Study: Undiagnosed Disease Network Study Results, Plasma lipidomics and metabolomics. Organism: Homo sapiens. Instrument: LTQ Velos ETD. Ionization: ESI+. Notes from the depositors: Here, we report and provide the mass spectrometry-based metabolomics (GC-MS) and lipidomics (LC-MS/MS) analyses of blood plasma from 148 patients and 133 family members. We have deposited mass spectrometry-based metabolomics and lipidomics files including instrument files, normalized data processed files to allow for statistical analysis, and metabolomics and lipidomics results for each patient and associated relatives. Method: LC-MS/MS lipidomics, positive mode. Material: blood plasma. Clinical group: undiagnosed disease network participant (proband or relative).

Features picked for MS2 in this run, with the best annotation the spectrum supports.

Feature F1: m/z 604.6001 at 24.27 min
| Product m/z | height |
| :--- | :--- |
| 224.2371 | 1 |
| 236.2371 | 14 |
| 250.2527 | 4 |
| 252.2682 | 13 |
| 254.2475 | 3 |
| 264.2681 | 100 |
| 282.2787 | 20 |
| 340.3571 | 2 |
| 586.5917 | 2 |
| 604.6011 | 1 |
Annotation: Lipid: Cer 18:1;O2/22:0 (C40H79NO3, [M+H-H2O]+).
Assigned peaks: 236.2371 C16H30N+; 250.2527 C17H32N+; 252.2682 C17H34N+; 264.2681 C18H34N+; 282.2787 C18H36NO+; 604.6011 C40H78NO2+ (precursor)

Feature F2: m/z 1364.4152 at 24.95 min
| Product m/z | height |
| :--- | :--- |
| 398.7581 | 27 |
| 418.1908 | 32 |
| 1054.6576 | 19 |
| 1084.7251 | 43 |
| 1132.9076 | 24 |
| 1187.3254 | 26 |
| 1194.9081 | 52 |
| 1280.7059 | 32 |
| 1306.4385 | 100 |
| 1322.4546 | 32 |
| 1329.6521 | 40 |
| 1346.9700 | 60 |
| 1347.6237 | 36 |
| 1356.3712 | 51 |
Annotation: No annotation.

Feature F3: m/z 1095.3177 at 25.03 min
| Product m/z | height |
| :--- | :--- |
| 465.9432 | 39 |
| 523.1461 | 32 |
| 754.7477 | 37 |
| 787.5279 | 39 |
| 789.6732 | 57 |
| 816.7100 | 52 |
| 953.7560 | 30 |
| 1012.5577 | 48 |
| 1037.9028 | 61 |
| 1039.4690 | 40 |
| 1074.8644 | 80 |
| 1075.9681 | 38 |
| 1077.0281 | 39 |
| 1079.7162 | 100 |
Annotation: No confident match or formula.

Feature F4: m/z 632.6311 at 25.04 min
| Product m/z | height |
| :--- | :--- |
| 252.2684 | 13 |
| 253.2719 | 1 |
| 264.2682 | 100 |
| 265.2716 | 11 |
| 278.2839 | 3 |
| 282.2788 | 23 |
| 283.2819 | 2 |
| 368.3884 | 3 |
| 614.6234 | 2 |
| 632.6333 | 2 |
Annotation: Ion formula C42H82NO2+; adduct and structure open. Likely class: Sphingolipids. Confidence 1.00.
Assigned peaks: 252.2684 C17H34N+; 264.2682 C18H34N+; 282.2788 C18H36NO+; 632.6333 C42H82NO2+ (precursor)

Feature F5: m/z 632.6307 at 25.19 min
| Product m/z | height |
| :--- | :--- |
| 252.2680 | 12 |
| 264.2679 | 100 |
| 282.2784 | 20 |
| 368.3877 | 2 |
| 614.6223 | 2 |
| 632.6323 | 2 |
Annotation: Lipid: Cer 18:1;O2/24:0 (C42H83NO3, [M+H-H2O]+).
Assigned peaks: 252.2680 C17H34N+; 264.2679 C18H34N+; 282.2784 C18H36NO+; 632.6323 C42H82NO2+ (precursor)

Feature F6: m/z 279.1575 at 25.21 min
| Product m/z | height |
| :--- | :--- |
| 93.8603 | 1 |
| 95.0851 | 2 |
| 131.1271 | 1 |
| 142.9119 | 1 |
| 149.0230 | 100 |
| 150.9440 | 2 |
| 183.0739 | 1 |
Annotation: Likely formula C16H22O4 ([M+H]+, ion C16H23O4+). Confidence 0.97.
Assigned peaks: 149.0230 C8H5O3+
Ranked candidates for C16H22O4 [M+H]+: 0.30 Dibutyl phthalate, CCCCOC(=O)c1ccccc1C(=O)OCCCC; 0.07 Diisobutyl phthalate, CC(C)COC(=O)c1ccccc1C(=O)OCC(C)C; 0.06 Octyl hydrogen phthalate, CCCCCCCCOC(=O)c1ccccc1C(=O)O; 0.57 not listed

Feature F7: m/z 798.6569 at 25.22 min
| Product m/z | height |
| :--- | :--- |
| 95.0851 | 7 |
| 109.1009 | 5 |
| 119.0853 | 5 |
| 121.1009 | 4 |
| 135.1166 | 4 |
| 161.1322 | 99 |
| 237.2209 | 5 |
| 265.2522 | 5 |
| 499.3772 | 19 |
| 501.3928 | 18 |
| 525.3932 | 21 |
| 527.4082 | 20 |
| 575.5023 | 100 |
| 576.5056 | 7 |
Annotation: Best ion formula, uncertain: C50H88NO6+.
Assigned peaks: 95.0851 C7H11+; 109.1009 C8H13+; 119.0853 C9H11+; 121.1009 C9H13+; 135.1166 C10H15+; 161.1322 C12H17+; 237.2209 C16H29O+; 265.2522 C18H33O+; 499.3772 C32H51O4+; 501.3928 C32H53O4+; 525.3932 C34H53O4+; 527.4082 C34H55O4+; 575.5023 C37H67O4+

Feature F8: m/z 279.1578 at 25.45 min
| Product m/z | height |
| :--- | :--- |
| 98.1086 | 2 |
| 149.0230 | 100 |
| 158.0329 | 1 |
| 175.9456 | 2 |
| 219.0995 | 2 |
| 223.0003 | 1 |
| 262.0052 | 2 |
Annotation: Likely formula C16H22O4 ([M+H]+, ion C16H23O4+). Likely class: Benzene and substituted derivatives. Confidence 0.95.
Assigned peaks: 149.0230 C8H5O3+
Ranked candidates for C16H22O4 [M+H]+: 0.29 Diisobutyl phthalate, CC(C)COC(=O)c1ccccc1C(=O)OCC(C)C; 0.07 Dibutyl phthalate, CCCCOC(=O)c1ccccc1C(=O)OCCCC; 0.07 Octyl hydrogen phthalate, CCCCCCCCOC(=O)c1ccccc1C(=O)O; 0.57 not listed

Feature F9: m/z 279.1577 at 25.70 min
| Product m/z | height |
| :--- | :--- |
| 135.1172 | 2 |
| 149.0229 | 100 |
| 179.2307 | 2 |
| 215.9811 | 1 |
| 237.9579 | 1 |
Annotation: Likely formula C16H22O4 ([M+H]+, ion C16H23O4+). Confidence 0.92.
Assigned peaks: 149.0229 C8H5O3+
Ranked candidates for C16H22O4 [M+H]+: 0.30 Dibutyl phthalate, CCCCOC(=O)c1ccccc1C(=O)OCCCC; 0.06 Octyl hydrogen phthalate, CCCCCCCCOC(=O)c1ccccc1C(=O)O; 0.05 Diisobutyl phthalate, CC(C)COC(=O)c1ccccc1C(=O)OCC(C)C; 0.59 not listed

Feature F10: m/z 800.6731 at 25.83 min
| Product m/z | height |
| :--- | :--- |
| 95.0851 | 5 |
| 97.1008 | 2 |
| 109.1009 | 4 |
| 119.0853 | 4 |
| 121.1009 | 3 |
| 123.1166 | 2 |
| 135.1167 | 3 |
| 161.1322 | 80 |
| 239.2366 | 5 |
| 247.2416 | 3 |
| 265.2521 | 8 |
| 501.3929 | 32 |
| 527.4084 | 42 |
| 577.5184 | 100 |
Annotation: Best ion formula, uncertain: C50H90NO6+.
Assigned peaks: 95.0851 C7H11+; 109.1009 C8H13+; 119.0853 C9H11+; 161.1322 C12H17+; 239.2366 C16H31O+; 265.2521 C18H33O+; 501.3929 C32H53O4+; 527.4084 C34H55O4+; 577.5184 C37H69O4+

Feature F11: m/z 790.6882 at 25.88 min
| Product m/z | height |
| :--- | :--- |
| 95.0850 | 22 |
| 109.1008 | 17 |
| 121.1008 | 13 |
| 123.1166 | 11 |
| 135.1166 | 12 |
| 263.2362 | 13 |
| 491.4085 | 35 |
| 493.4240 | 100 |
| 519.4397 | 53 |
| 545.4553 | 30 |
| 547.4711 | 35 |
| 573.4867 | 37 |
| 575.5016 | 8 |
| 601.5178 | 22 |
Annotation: Lipid: TG 46:3 (C49H88O6, [M+NH4]+).
Assigned peaks: 95.0850 C7H11+; 109.1008 C8H13+; 121.1008 C9H13+; 123.1166 C9H15+; 135.1166 C10H15+; 263.2362 C18H31O+; 491.4085 C31H55O4+; 493.4240 C31H57O4+; 519.4397 C33H59O4+; 545.4553 C35H61O4+; 547.4711 C35H63O4+; 573.4867 C37H65O4+; 575.5016 C37H67O4+; 601.5178 C39H69O4+

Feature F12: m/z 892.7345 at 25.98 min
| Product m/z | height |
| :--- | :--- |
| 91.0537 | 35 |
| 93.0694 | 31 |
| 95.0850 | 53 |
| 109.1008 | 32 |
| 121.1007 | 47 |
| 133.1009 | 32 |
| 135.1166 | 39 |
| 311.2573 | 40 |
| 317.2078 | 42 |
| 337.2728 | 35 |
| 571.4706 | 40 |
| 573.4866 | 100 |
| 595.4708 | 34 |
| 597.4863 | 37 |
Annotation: triacylglycerol; TG 54:8; C57H94O6; [M+NH4]+. Only the total of carbons and double bonds is known.
Assigned peaks: 91.0537 C7H7+; 93.0694 C7H9+; 95.0850 C7H11+; 109.1008 C8H13+; 121.1007 C9H13+; 133.1009 C10H13+; 135.1166 C10H15+; 311.2573 C19H35O3+; 337.2728 C21H37O3+; 571.4706 C37H63O4+; 573.4866 C37H65O4+; 595.4708 C39H63O4+; 597.4863 C39H65O4+

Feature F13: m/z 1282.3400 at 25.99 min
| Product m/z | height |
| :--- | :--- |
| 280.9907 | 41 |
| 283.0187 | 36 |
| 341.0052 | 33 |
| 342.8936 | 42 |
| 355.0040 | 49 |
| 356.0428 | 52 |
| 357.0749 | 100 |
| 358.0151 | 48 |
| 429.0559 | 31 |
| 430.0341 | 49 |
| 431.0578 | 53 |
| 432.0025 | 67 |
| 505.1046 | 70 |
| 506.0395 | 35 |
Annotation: No annotation.

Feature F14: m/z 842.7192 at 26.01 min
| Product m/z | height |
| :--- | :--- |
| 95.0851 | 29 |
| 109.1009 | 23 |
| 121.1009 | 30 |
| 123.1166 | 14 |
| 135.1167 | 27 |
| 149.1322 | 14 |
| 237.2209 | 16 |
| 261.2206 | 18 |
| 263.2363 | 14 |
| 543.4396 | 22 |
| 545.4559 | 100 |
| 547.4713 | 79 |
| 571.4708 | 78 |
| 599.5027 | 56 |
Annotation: triacylglycerol; TG 50:5; C53H92O6; [M+NH4]+.
Assigned peaks: 95.0851 C7H11+; 109.1009 C8H13+; 121.1009 C9H13+; 123.1166 C9H15+; 135.1167 C10H15+; 149.1322 C11H17+; 237.2209 C16H29O+; 261.2206 C18H29O+; 263.2363 C18H31O+; 543.4396 C35H59O4+; 545.4559 C35H61O4+; 547.4713 C35H63O4+; 571.4708 C37H63O4+; 599.5027 C39H67O4+

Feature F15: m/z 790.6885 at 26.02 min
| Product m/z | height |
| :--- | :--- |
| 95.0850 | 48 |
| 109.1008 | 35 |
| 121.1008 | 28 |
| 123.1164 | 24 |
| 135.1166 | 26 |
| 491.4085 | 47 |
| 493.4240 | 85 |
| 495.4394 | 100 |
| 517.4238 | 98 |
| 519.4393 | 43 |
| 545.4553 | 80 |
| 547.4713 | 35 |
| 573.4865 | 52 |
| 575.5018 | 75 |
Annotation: Level 3: TG 46:3 | C49H88O6 | [M+NH4]+. Only the total of carbons and double bonds is known.
Assigned peaks: 95.0850 C7H11+; 109.1008 C8H13+; 121.1008 C9H13+; 123.1164 C9H15+; 135.1166 C10H15+; 491.4085 C31H55O4+; 493.4240 C31H57O4+; 495.4394 C31H59O4+; 517.4238 C33H57O4+; 519.4393 C33H59O4+; 545.4553 C35H61O4+; 547.4713 C35H63O4+; 573.4865 C37H65O4+; 575.5018 C37H67O4+

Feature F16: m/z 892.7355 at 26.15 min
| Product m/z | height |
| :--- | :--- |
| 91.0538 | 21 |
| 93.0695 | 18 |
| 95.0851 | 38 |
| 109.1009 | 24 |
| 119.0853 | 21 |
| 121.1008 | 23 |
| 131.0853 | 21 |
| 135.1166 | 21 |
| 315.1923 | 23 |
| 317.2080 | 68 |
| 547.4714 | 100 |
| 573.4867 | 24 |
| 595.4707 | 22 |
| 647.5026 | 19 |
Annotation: triacylglycerol; TG 54:8; C57H94O6; [M+NH4]+.
Assigned peaks: 91.0538 C7H7+; 93.0695 C7H9+; 95.0851 C7H11+; 109.1009 C8H13+; 119.0853 C9H11+; 121.1008 C9H13+; 131.0853 C10H11+; 135.1166 C10H15+; 547.4714 C35H63O4+; 573.4867 C37H65O4+; 595.4707 C39H63O4+; 647.5026 C43H67O4+

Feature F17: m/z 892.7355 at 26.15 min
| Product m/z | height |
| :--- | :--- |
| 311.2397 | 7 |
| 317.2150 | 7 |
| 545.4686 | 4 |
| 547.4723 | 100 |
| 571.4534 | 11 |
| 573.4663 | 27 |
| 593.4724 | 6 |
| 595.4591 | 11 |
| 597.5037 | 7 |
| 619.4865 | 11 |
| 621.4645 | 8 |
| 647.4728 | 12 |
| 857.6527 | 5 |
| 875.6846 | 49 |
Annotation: Likely formula C57H94O6 ([M+NH4]+, ion C57H98NO6+). Confidence 0.97.
Assigned peaks: 545.4686 C39H61O+; 547.4723 C35H63O4+; 573.4663 C40H61O2+; 595.4591 C38H61NO4+•

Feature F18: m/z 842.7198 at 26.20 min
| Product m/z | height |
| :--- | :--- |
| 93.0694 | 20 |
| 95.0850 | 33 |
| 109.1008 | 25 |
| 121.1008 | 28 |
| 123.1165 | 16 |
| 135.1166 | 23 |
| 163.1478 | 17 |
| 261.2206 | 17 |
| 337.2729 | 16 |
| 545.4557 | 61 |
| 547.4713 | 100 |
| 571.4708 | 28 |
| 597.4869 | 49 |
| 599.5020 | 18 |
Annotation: Level 3: TG 50:5 | C53H92O6 | [M+NH4]+. Sum composition; the individual chains are not resolved.
Assigned peaks: 93.0694 C7H9+; 95.0850 C7H11+; 109.1008 C8H13+; 121.1008 C9H13+; 123.1165 C9H15+; 135.1166 C10H15+; 163.1478 C12H19+; 261.2206 C18H29O+; 337.2729 C21H37O3+; 545.4557 C35H61O4+; 547.4713 C35H63O4+; 571.4708 C37H63O4+; 597.4869 C39H65O4+; 599.5020 C39H67O4+

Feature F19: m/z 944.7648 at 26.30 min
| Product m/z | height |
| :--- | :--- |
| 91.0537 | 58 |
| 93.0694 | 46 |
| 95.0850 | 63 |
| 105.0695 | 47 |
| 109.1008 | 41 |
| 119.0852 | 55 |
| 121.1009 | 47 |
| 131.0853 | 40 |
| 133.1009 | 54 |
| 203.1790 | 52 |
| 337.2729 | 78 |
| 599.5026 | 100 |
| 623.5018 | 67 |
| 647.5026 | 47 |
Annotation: triacylglycerol; TG 58:10; C61H98O6; [M+NH4]+.
Assigned peaks: 91.0537 C7H7+; 93.0694 C7H9+; 95.0850 C7H11+; 105.0695 C8H9+; 109.1008 C8H13+; 119.0852 C9H11+; 121.1009 C9H13+; 131.0853 C10H11+; 133.1009 C10H13+; 203.1790 C15H23+; 337.2729 C21H37O3+; 599.5026 C39H67O4+; 623.5018 C41H67O4+; 647.5026 C43H67O4+

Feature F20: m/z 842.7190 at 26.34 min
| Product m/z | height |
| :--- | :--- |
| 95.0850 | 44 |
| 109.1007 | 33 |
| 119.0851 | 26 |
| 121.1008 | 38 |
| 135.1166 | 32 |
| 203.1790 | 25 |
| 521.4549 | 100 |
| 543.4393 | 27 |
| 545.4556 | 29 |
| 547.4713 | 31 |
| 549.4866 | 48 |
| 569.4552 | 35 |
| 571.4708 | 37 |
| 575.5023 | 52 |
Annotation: triacylglycerol; TG 50:5; C53H92O6; [M+NH4]+.
Assigned peaks: 95.0850 C7H11+; 109.1007 C8H13+; 119.0851 C9H11+; 121.1008 C9H13+; 135.1166 C10H15+; 203.1790 C15H23+; 521.4549 C33H61O4+; 543.4393 C35H59O4+; 545.4556 C35H61O4+; 547.4713 C35H63O4+; 549.4866 C35H65O4+; 569.4552 C37H61O4+; 571.4708 C37H63O4+; 575.5023 C37H67O4+

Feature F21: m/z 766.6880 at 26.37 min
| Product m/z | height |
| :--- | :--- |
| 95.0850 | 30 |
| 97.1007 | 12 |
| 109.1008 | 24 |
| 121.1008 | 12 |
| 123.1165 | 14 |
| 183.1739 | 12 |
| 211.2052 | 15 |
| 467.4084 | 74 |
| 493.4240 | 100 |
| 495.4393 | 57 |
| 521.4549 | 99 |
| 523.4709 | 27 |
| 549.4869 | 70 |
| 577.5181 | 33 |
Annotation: triacylglycerol; TG 44:1; C47H88O6; [M+NH4]+.
Assigned peaks: 95.0850 C7H11+; 97.1007 C7H13+; 109.1008 C8H13+; 121.1008 C9H13+; 123.1165 C9H15+; 183.1739 C12H23O+; 211.2052 C14H27O+; 467.4084 C29H55O4+; 493.4240 C31H57O4+; 495.4393 C31H59O4+; 521.4549 C33H61O4+; 523.4709 C33H63O4+; 549.4869 C35H65O4+; 577.5181 C37H69O4+

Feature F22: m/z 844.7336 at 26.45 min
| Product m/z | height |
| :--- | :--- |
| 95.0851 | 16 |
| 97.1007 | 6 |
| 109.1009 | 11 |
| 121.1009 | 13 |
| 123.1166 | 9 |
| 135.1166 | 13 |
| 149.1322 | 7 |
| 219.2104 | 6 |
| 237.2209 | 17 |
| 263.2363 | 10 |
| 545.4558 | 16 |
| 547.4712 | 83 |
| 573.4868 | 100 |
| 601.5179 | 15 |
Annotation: Lipid: TG 50:4 (C53H94O6, [M+NH4]+).
Assigned peaks: 95.0851 C7H11+; 97.1007 C7H13+; 109.1009 C8H13+; 121.1009 C9H13+; 123.1166 C9H15+; 135.1166 C10H15+; 149.1322 C11H17+; 219.2104 C16H27+; 237.2209 C16H29O+; 263.2363 C18H31O+; 545.4558 C35H61O4+; 547.4712 C35H63O4+; 573.4868 C37H65O4+; 601.5179 C39H69O4+

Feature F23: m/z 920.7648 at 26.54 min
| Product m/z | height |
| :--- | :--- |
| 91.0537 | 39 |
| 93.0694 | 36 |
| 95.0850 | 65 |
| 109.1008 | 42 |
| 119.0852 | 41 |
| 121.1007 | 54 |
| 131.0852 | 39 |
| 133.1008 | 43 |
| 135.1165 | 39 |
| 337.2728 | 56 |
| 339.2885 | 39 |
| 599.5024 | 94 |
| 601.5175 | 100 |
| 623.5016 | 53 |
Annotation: [M+NH4]+ of TG 56:8, C59H98O6 (rule-based lipid annotation).
Assigned peaks: 91.0537 C7H7+; 93.0694 C7H9+; 95.0850 C7H11+; 109.1008 C8H13+; 119.0852 C9H11+; 121.1007 C9H13+; 131.0852 C10H11+; 133.1008 C10H13+; 135.1165 C10H15+; 337.2728 C21H37O3+; 339.2885 C21H39O3+; 599.5024 C39H67O4+; 601.5175 C39H69O4+; 623.5016 C41H67O4+

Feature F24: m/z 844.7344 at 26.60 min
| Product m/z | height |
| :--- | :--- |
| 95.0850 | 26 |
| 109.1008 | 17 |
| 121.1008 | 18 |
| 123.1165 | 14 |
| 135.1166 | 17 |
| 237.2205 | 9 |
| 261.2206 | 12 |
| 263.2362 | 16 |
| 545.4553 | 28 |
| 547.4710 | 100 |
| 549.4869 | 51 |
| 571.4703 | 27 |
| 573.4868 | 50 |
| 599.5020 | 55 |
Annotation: Level 3: TG 50:4 | C53H94O6 | [M+NH4]+. Sum composition; the individual chains are not resolved.
Assigned peaks: 95.0850 C7H11+; 109.1008 C8H13+; 121.1008 C9H13+; 123.1165 C9H15+; 135.1166 C10H15+; 237.2205 C16H29O+; 261.2206 C18H29O+; 263.2362 C18H31O+; 545.4553 C35H61O4+; 547.4710 C35H63O4+; 549.4869 C35H65O4+; 571.4703 C37H63O4+; 573.4868 C37H65O4+; 599.5020 C39H67O4+

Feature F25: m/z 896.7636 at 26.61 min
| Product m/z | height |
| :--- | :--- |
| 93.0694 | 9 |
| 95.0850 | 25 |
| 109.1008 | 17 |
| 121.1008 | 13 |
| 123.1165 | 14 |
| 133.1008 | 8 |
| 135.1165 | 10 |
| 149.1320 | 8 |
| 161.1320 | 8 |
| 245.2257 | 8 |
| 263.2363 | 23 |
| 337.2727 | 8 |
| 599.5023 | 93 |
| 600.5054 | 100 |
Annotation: Lipid: TG 54:6 (C57H98O6, [M+NH4]+). Only the total of carbons and double bonds is known.
Assigned peaks: 93.0694 C7H9+; 95.0850 C7H11+; 109.1008 C8H13+; 121.1008 C9H13+; 123.1165 C9H15+; 133.1008 C10H13+; 135.1165 C10H15+; 149.1320 C11H17+; 161.1320 C12H17+; 245.2257 C18H29+; 263.2363 C18H31O+; 337.2727 C21H37O3+; 599.5023 C39H67O4+

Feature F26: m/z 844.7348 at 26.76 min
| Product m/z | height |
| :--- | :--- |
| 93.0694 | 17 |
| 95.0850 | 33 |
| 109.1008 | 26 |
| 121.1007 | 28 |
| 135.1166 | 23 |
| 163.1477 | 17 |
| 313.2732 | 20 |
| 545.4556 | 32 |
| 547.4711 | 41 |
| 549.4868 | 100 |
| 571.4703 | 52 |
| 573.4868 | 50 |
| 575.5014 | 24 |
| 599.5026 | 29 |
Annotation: triacylglycerol; TG 50:4; C53H94O6; [M+NH4]+.
Assigned peaks: 93.0694 C7H9+; 95.0850 C7H11+; 109.1008 C8H13+; 121.1007 C9H13+; 135.1166 C10H15+; 163.1477 C12H19+; 313.2732 C19H37O3+; 545.4556 C35H61O4+; 547.4711 C35H63O4+; 549.4868 C35H65O4+; 571.4703 C37H63O4+; 573.4868 C37H65O4+; 575.5014 C37H67O4+; 599.5026 C39H67O4+

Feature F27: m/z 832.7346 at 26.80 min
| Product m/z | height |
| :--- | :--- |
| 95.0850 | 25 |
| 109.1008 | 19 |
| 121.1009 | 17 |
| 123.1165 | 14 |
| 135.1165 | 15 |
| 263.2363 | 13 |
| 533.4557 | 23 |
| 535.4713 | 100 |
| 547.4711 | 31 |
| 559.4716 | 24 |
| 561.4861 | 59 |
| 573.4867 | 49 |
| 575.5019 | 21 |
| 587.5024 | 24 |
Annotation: triacylglycerol; TG 49:3; C52H94O6; [M+NH4]+.
Assigned peaks: 95.0850 C7H11+; 109.1008 C8H13+; 121.1009 C9H13+; 123.1165 C9H15+; 135.1165 C10H15+; 263.2363 C18H31O+; 533.4557 C34H61O4+; 535.4713 C34H63O4+; 547.4711 C35H63O4+; 559.4716 C36H63O4+; 561.4861 C36H65O4+; 573.4867 C37H65O4+; 575.5019 C37H67O4+; 587.5024 C38H67O4+

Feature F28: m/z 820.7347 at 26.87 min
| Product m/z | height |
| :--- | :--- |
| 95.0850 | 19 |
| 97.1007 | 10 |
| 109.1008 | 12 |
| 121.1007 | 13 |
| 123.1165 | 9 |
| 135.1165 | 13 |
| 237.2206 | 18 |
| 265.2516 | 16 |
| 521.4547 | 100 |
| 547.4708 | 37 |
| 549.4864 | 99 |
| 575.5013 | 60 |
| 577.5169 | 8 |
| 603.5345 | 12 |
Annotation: triacylglycerol; TG 48:2; C51H94O6; [M+NH4]+. Sum composition; the individual chains are not resolved.
Assigned peaks: 95.0850 C7H11+; 97.1007 C7H13+; 109.1008 C8H13+; 121.1007 C9H13+; 123.1165 C9H15+; 135.1165 C10H15+; 237.2206 C16H29O+; 265.2516 C18H33O+; 521.4547 C33H61O4+; 547.4708 C35H63O4+; 549.4864 C35H65O4+; 575.5013 C37H67O4+; 577.5169 C37H69O4+; 603.5345 C39H71O4+

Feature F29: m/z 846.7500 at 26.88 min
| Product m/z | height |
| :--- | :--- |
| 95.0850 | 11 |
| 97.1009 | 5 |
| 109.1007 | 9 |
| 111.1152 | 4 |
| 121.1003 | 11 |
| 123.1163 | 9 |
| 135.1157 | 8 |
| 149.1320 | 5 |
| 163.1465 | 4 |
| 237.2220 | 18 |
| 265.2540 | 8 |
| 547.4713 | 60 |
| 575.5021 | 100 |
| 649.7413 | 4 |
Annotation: triacylglycerol; TG 50:3; C53H96O6; [M+NH4]+.
Assigned peaks: 95.0850 C7H11+; 97.1009 C7H13+; 109.1007 C8H13+; 121.1003 C9H13+; 123.1163 C9H15+; 135.1157 C10H15+; 149.1320 C11H17+; 547.4713 C35H63O4+; 575.5021 C37H67O4+

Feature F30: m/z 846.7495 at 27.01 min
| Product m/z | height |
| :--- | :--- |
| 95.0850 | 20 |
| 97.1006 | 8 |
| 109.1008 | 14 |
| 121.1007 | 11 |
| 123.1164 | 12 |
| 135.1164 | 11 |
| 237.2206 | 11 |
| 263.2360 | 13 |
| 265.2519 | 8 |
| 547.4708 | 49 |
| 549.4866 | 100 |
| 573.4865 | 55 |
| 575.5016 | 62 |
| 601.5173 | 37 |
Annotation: Level 3: TG 50:3 | C53H96O6 | [M+NH4]+. Sum composition; the individual chains are not resolved.
Assigned peaks: 95.0850 C7H11+; 97.1006 C7H13+; 109.1008 C8H13+; 121.1007 C9H13+; 123.1164 C9H15+; 135.1164 C10H15+; 237.2206 C16H29O+; 263.2360 C18H31O+; 265.2519 C18H33O+; 547.4708 C35H63O4+; 549.4866 C35H65O4+; 573.4865 C37H65O4+; 575.5016 C37H67O4+; 601.5173 C39H69O4+

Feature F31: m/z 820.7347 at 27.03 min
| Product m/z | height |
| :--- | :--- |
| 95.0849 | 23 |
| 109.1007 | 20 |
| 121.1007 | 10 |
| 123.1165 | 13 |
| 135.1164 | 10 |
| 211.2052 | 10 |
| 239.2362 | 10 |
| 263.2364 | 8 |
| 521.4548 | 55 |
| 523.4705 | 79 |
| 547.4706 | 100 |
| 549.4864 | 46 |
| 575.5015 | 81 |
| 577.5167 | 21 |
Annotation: Lipid: TG 48:2 (C51H94O6, [M+NH4]+).
Assigned peaks: 95.0849 C7H11+; 109.1007 C8H13+; 121.1007 C9H13+; 123.1165 C9H15+; 135.1164 C10H15+; 211.2052 C14H27O+; 239.2362 C16H31O+; 263.2364 C18H31O+; 521.4548 C33H61O4+; 523.4705 C33H63O4+; 547.4706 C35H63O4+; 549.4864 C35H65O4+; 575.5015 C37H67O4+; 577.5167 C37H69O4+

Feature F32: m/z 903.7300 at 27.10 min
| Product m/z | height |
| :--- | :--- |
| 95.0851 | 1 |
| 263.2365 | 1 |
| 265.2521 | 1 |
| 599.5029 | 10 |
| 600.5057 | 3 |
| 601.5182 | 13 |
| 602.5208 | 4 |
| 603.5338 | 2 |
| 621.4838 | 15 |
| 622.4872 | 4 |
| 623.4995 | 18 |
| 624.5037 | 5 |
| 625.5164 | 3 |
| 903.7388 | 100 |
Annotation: Likely formula C57H100O6 ([M+Na]+, ion C57H100NaO6+). Likely class: Glycerolipids. Confidence 0.94.
Assigned peaks: 95.0851 C7H11+; 263.2365 C18H31O+; 265.2521 C18H33O+; 599.5029 C39H67O4+; 903.7388 C57H100NaO6+ (precursor)

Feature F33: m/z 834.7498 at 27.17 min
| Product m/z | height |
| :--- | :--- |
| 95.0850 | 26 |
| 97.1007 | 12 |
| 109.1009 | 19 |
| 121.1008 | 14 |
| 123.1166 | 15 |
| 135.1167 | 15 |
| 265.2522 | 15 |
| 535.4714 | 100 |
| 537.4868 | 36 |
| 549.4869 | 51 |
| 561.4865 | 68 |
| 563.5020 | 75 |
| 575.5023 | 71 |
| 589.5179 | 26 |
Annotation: Lipid: TG 49:2 (C52H96O6, [M+NH4]+).
Assigned peaks: 95.0850 C7H11+; 97.1007 C7H13+; 109.1009 C8H13+; 121.1008 C9H13+; 123.1166 C9H15+; 135.1167 C10H15+; 265.2522 C18H33O+; 535.4714 C34H63O4+; 537.4868 C34H65O4+; 549.4869 C35H65O4+; 561.4865 C36H65O4+; 563.5020 C36H67O4+; 575.5023 C37H67O4+; 589.5179 C38H69O4+
